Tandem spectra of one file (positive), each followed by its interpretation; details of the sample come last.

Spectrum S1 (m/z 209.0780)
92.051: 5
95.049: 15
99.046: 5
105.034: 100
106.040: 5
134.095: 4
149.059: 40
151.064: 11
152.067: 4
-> Ion C9H14NaO4+, likely [M+Na]+ of C9H14O4; structure open. Another ion of the same compound would help confirm this. Eluted at 2.6 min.
Annotated peaks: 149.059 C9H9O2+ (loss of H5NaO2) | 105.034 C7H5O+ | 95.049 C6H7O+

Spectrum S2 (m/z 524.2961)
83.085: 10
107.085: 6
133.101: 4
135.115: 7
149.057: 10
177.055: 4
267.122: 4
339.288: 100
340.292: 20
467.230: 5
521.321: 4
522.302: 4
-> Composition C24H47NO9P+; not identified further. Class: Glycerophospholipids. Eluted at 6.5 min.
Annotated peaks: 339.288 C21H39O3+ | 267.122 C14H19O5+ | 177.055 C10H9O3+ | 149.057 C9H9O2+ | 135.115 C10H15+ | 133.101 C10H13+ | 107.085 C8H11+ | 83.085 C6H11+

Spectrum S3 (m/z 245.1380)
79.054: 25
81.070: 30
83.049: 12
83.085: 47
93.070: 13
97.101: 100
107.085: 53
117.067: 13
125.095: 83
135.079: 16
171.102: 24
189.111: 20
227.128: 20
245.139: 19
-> Composition C12H21O5+; not identified further. Eluted at 3.4 min.
Annotated peaks: 245.139 precursor | 227.128 C12H19O4+ (loss of H2O) | 189.111 C9H17O4+ (loss of C3H4O) | 171.102 C9H15O3+ (loss of C3H6O2) | 135.079 C9H11O+ | 125.095 C8H13O+ | 107.085 C8H11+ | 97.101 C7H13+ | 93.070 C7H9+ | 83.085 C6H11+ | 83.049 C5H7O+ | 81.070 C6H9+ | 79.054 C6H7+

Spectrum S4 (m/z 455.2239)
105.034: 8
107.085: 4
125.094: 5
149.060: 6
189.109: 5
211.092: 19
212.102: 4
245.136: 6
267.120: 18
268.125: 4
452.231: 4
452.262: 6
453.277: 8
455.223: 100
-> Best ion formula, uncertain: C21H36NaO9+. Eluted at 4.8 min.
Annotated peaks: 455.223 precursor | 211.092 C9H16NaO4+ | 149.060 C9H9O2+ | 105.034 C7H5O+

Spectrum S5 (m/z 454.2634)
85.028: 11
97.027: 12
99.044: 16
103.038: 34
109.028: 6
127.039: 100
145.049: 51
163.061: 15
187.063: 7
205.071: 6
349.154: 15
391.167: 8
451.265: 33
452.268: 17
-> Ion C20H40NO10+, likely [M+NH4]+ of C20H36O10; structure open. Eluted at 4.4 min.
Annotated peaks: 205.071 C8H13O6+ | 163.061 C6H11O5+ | 145.049 C6H9O4+ | 127.039 C6H7O3+ | 109.028 C6H5O2+ | 103.038 C4H7O3+ | 99.044 C5H7O2+ | 97.027 C5H5O2+ | 85.028 C4H5O2+
Ranked candidates for C20H36O10 [M+NH4]+: CCCCCC(CC)OC1OC(COC(=O)CC(C)(O)CC(=O)O)C(O)C(O)C1O, p=16% | CCCCCCCCOC1OC(COC(=O)CC(C)(O)CC(=O)O)C(O)C(O)C1O (in silico), p=3% | other, p=81%

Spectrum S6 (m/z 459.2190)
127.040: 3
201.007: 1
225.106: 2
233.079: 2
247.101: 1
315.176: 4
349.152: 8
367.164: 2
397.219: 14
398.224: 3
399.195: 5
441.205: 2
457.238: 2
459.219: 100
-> Ion C20H36NaO10+, likely [M+Na]+ of C20H36O10; structure open. Another ion of the same compound would help confirm this. Eluted at 4.4 min.
Annotated peaks: 459.219 precursor | 441.205 C20H34NaO9+ (loss of H2O) | 399.195 C18H32NaO8+ (loss of C2H4O2) | 397.219 C19H34NaO7+ (loss of CH2O3) | 349.152 C15H25O9+ | 127.040 C6H7O3+

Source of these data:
Species: Homo sapiens
Instrument: maXis
Preparation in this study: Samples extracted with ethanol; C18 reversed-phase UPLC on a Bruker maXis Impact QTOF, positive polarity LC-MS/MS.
Method: C18 RP-UPLC maXis Impact positive mode
Clinical group: healthy late preterm infant
Material: oral cavity swab
